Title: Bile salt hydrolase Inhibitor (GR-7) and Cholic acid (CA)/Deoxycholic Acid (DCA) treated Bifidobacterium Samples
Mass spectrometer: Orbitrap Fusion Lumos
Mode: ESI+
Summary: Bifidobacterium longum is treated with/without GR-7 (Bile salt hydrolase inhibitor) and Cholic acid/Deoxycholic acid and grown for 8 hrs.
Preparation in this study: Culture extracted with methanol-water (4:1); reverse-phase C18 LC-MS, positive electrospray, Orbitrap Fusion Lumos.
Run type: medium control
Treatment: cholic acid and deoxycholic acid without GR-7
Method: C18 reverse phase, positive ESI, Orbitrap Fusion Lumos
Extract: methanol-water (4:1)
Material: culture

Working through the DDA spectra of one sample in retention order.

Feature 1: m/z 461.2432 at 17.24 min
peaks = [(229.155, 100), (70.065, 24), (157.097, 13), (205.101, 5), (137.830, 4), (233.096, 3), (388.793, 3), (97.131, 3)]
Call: C20H37N4O6S+; most likely C20H36N4O6S as [M+H]+. No structure assigned. Likely class: Carboxylic acids and derivatives.
Ranked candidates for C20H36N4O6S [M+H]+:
- CSCCC(NC(=O)C(N)C(C)O)C(=O)N1CCCC1C(=O)NC(CC(C)C)C(=O)O (in silico) (0.06)
- CCC(C)C(NC(=O)C1CCCN1C(=O)C(CCSC)NC(=O)C(N)C(C)O)C(=O)O (in silico) (0.05)
- not listed (0.89)
Peak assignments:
- 70.065: C4H8N+
- 157.097: C7H13N2O2+
- 229.155: C11H21N2O3+

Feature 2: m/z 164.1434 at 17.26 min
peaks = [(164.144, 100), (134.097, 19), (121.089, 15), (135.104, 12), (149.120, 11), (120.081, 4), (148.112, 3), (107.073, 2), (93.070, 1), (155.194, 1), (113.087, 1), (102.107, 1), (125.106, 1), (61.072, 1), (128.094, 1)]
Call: C11H18N+; most likely C11H17N as [M+H]+. No structure assigned. Likely class: Pyridines and derivatives.
Peak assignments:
- 93.070: C7H9+ loss of C4H9N
- 120.081: C8H10N+ loss of C3H8
- 121.089: C8H11N+•
- 134.097: C9H12N+ loss of C2H6
- 135.104: C9H13N+•
- 148.112: C10H14N+ loss of CH4
- 149.120: C10H15N+•
- 164.144: C11H18N+ precursor

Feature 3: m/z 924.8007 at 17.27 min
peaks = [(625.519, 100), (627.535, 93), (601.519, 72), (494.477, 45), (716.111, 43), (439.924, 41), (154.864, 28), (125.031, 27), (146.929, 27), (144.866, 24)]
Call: Level 3: TG 56:6 | C59H102O6 | [M+NH4]+.
Peak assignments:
- 601.519: C39H69O4+
- 625.519: C41H69O4+
- 627.535: C41H71O4+

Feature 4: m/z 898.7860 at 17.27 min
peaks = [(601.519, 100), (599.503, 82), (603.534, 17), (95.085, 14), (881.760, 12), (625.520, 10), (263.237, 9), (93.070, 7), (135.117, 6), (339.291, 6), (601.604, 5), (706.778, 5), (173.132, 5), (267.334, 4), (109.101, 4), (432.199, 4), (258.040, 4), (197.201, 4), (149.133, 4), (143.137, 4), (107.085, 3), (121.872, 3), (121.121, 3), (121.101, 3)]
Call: Level 3: TG 54:5 | C57H100O6 | [M+NH4]+.
Peak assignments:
- 93.070: C7H9+
- 95.085: C7H11+
- 109.101: C8H13+
- 135.117: C10H15+
- 173.132: C13H17+
- 263.237: C18H31O+
- 599.503: C39H67O4+
- 601.519: C39H69O4+
- 603.534: C39H71O4+
- 625.520: C41H69O4+
- 881.760: C57H101O6+ loss of NH3

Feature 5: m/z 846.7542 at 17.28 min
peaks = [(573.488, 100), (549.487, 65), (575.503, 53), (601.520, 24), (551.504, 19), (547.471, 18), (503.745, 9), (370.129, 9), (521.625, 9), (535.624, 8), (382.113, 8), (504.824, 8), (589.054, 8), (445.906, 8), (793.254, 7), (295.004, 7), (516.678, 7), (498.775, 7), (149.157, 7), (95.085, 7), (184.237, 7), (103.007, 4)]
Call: Lipid: TG 50:3 (C53H96O6, [M+NH4]+).
Peak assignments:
- 95.085: C7H11+
- 547.471: C35H63O4+
- 549.487: C35H65O4+
- 551.504: C35H67O4+
- 573.488: C37H65O4+
- 575.503: C37H67O4+
- 601.520: C39H69O4+

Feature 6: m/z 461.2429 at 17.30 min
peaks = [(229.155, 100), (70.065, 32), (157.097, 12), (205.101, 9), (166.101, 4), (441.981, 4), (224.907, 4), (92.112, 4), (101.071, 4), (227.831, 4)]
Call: C20H37N4O6S+; most likely C20H36N4O6S as [M+H]+. No structure assigned. Likely class: Carboxylic acids and derivatives.
Ranked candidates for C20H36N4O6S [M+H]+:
- CSCCC(NC(=O)C(N)C(C)O)C(=O)N1CCCC1C(=O)NC(CC(C)C)C(=O)O (in silico) (0.06)
- CCC(C)C(NC(=O)C1CCCN1C(=O)C(CCSC)NC(=O)C(N)C(C)O)C(=O)O (in silico) (0.05)
- not listed (0.89)
Peak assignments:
- 70.065: C4H8N+
- 157.097: C7H13N2O2+
- 166.101: C5H16N3OS+
- 229.155: C11H21N2O3+

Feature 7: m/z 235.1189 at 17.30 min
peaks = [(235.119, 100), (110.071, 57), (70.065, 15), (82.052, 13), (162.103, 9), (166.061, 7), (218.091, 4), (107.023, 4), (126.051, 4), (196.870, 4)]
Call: Ion formula C11H15N4O2+; adduct and structure open. Likely class: Carboxylic acids and derivatives.
Peak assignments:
- 70.065: C4H8N+
- 107.023: C5H3N2O+
- 110.071: C5H8N3+
- 162.103: C9H12N3+ loss of C2H3NO2
- 166.061: C7H8N3O2+ loss of C4H7N
- 235.119: C11H15N4O2+ precursor

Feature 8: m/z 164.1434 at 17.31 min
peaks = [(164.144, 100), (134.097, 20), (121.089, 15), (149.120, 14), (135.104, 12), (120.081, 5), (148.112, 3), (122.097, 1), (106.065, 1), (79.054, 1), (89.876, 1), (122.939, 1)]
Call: C11H18N+; most likely C11H17N as [M+H]+. No structure assigned. Likely class: Pyridines and derivatives.
Peak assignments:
- 79.054: C6H7+ loss of C5H11N
- 106.065: C7H8N+ loss of C4H10
- 120.081: C8H10N+ loss of C3H8
- 121.089: C8H11N+•
- 122.097: C8H12N+ loss of C3H6
- 134.097: C9H12N+ loss of C2H6
- 135.104: C9H13N+•
- 148.112: C10H14N+ loss of CH4
- 149.120: C10H15N+•
- 164.144: C11H18N+ precursor

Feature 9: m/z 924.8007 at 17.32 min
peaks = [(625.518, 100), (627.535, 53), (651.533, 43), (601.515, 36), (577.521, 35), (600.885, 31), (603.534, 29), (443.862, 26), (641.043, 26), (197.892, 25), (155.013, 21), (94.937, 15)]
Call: Ion formula C59H106NO6+; adduct and structure open. Likely class: Glycerolipids.
Peak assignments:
- 577.521: C40H67NO+•
- 603.534: C39H71O4+
- 625.518: C41H69O4+
- 627.535: C41H71O4+
- 651.533: C43H71O4+

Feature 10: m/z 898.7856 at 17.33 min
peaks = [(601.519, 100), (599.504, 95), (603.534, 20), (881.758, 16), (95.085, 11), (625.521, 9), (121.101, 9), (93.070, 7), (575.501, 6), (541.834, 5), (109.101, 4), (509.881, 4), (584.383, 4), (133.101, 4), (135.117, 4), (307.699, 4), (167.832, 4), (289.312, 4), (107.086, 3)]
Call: [M+NH4]+ of TG 54:5, C57H100O6 (rule-based lipid annotation).
Peak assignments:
- 93.070: C7H9+
- 95.085: C7H11+
- 109.101: C8H13+
- 121.101: C9H13+
- 133.101: C10H13+
- 135.117: C10H15+
- 575.501: C37H67O4+
- 599.504: C39H67O4+
- 601.519: C39H69O4+
- 603.534: C39H71O4+
- 881.758: C57H101O6+ loss of NH3

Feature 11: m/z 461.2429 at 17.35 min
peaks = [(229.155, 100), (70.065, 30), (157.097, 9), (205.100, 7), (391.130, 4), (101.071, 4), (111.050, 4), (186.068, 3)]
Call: C20H37N4O6S+; most likely C20H36N4O6S as [M+H]+. No structure assigned. Likely class: Carboxylic acids and derivatives.
Ranked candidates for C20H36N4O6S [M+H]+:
- CSCCC(NC(=O)C(N)C(C)O)C(=O)N1CCCC1C(=O)NC(CC(C)C)C(=O)O (in silico) (0.06)
- CCC(C)C(NC(=O)C1CCCN1C(=O)C(CCSC)NC(=O)C(N)C(C)O)C(=O)O (in silico) (0.05)
- not listed (0.89)
Peak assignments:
- 70.065: C4H8N+
- 157.097: C7H13N2O2+
- 229.155: C11H21N2O3+

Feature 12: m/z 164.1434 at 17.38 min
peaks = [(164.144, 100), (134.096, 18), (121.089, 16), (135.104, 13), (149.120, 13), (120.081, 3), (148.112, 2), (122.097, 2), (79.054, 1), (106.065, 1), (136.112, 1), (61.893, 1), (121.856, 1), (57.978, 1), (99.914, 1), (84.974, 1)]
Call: C11H18N+; most likely C11H17N as [M+H]+. No structure assigned. Likely class: Pyridines and derivatives.
Peak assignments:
- 79.054: C6H7+ loss of C5H11N
- 106.065: C7H8N+ loss of C4H10
- 120.081: C8H10N+ loss of C3H8
- 121.089: C8H11N+•
- 122.097: C8H12N+ loss of C3H6
- 134.096: C9H12N+ loss of C2H6
- 135.104: C9H13N+•
- 136.112: C9H14N+ loss of C2H4
- 148.112: C10H14N+ loss of CH4
- 149.120: C10H15N+•
- 164.144: C11H18N+ precursor

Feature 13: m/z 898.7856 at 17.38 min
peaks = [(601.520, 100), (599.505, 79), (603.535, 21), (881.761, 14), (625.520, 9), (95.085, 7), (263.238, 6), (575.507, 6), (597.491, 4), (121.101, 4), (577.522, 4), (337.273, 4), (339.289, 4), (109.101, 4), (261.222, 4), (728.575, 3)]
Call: Level 3: TG 54:5 | C57H100O6 | [M+NH4]+. Sum composition; the individual chains are not resolved.
Peak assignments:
- 95.085: C7H11+
- 121.101: C9H13+
- 263.238: C18H31O+
- 337.273: C21H37O3+
- 599.505: C39H67O4+
- 601.520: C39H69O4+
- 603.535: C39H71O4+
- 625.520: C41H69O4+
- 881.761: C57H101O6+ loss of NH3

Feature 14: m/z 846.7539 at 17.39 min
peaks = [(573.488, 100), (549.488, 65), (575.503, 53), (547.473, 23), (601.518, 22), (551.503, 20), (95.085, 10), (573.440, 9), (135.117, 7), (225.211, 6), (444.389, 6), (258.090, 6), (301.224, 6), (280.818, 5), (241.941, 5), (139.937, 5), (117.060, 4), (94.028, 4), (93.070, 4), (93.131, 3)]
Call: [M+NH4]+ of TG 50:3, C53H96O6 (rule-based lipid annotation). Sum composition; the individual chains are not resolved.
Peak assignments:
- 94.028: C5H4NO+
- 95.085: C7H11+
- 135.117: C10H15+
- 547.473: C35H63O4+
- 549.488: C35H65O4+
- 551.503: C35H67O4+
- 573.488: C37H65O4+
- 575.503: C37H67O4+
- 601.518: C39H69O4+

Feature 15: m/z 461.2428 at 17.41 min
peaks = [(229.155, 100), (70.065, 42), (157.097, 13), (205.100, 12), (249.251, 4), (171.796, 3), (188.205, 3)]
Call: Ion formula C20H37N4O6S+; adduct and structure open. Likely class: Carboxylic acids and derivatives.
Peak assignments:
- 70.065: C4H8N+
- 157.097: C7H13N2O2+
- 229.155: C11H21N2O3+

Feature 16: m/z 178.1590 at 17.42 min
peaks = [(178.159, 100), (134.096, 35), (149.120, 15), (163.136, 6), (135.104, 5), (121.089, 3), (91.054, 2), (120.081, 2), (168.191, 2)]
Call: C12H20N+; most likely C12H19N as [M+H]+. No structure assigned.
Peak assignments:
- 91.054: C7H7+ loss of C5H13N
- 120.081: C8H10N+ loss of C4H10
- 134.096: C9H12N+ loss of C3H8
- 135.104: C9H13N+•
- 149.120: C10H15N+•
- 163.136: C11H17N+•
- 178.159: C12H20N+ precursor

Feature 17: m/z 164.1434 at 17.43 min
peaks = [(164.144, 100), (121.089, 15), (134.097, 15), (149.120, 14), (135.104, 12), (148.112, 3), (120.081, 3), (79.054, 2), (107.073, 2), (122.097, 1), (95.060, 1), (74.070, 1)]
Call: C11H18N+; most likely C11H17N as [M+H]+. No structure assigned. Likely class: Pyridines and derivatives.
Peak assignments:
- 79.054: C6H7+ loss of C5H11N
- 107.073: C7H9N+•
- 120.081: C8H10N+ loss of C3H8
- 121.089: C8H11N+•
- 122.097: C8H12N+ loss of C3H6
- 134.097: C9H12N+ loss of C2H6
- 135.104: C9H13N+•
- 148.112: C10H14N+ loss of CH4
- 149.120: C10H15N+•
- 164.144: C11H18N+ precursor

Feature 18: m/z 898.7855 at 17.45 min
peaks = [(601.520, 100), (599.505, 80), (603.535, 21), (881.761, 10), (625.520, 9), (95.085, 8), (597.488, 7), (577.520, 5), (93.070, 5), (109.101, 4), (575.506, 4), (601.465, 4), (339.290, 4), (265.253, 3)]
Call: [M+NH4]+ of TG 54:5, C57H100O6 (rule-based lipid annotation).
Peak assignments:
- 93.070: C7H9+
- 95.085: C7H11+
- 109.101: C8H13+
- 577.520: C37H69O4+
- 597.488: C39H65O4+
- 599.505: C39H67O4+
- 601.520: C39H69O4+
- 603.535: C39H71O4+
- 625.520: C41H69O4+
- 881.761: C57H101O6+ loss of NH3

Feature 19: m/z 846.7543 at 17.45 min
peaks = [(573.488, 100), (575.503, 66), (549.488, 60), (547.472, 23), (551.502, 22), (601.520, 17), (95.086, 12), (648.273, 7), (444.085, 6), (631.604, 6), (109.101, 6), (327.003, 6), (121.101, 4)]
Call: [M+NH4]+ of TG 50:3, C53H96O6 (rule-based lipid annotation). Only the total of carbons and double bonds is known.
Peak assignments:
- 95.086: C7H11+
- 109.101: C8H13+
- 547.472: C35H63O4+
- 549.488: C35H65O4+
- 551.502: C35H67O4+
- 573.488: C37H65O4+
- 575.503: C37H67O4+
- 601.520: C39H69O4+

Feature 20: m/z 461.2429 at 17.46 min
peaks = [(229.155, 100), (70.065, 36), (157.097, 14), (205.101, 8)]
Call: Ion formula C20H37N4O6S+; adduct and structure open. Likely class: Carboxylic acids and derivatives.
Peak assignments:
- 70.065: C4H8N+
- 157.097: C7H13N2O2+
- 229.155: C11H21N2O3+

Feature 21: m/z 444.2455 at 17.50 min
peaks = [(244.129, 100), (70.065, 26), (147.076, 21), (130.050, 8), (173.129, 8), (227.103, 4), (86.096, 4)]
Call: C19H34N5O7+; most likely C19H33N5O7 as [M+H]+. No structure assigned.
Peak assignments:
- 70.065: C4H8N+
- 130.050: C5H8NO3+
- 147.076: C5H11N2O3+
- 173.129: C8H17N2O2+
- 227.103: C10H15N2O4+
- 244.129: C10H18N3O4+

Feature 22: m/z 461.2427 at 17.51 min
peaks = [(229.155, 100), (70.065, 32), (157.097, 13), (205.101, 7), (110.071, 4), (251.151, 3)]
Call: Ion formula C20H37N4O6S+; adduct and structure open. Likely class: Carboxylic acids and derivatives.
Peak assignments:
- 70.065: C4H8N+
- 110.071: C5H8N3+
- 157.097: C7H13N2O2+
- 229.155: C11H21N2O3+
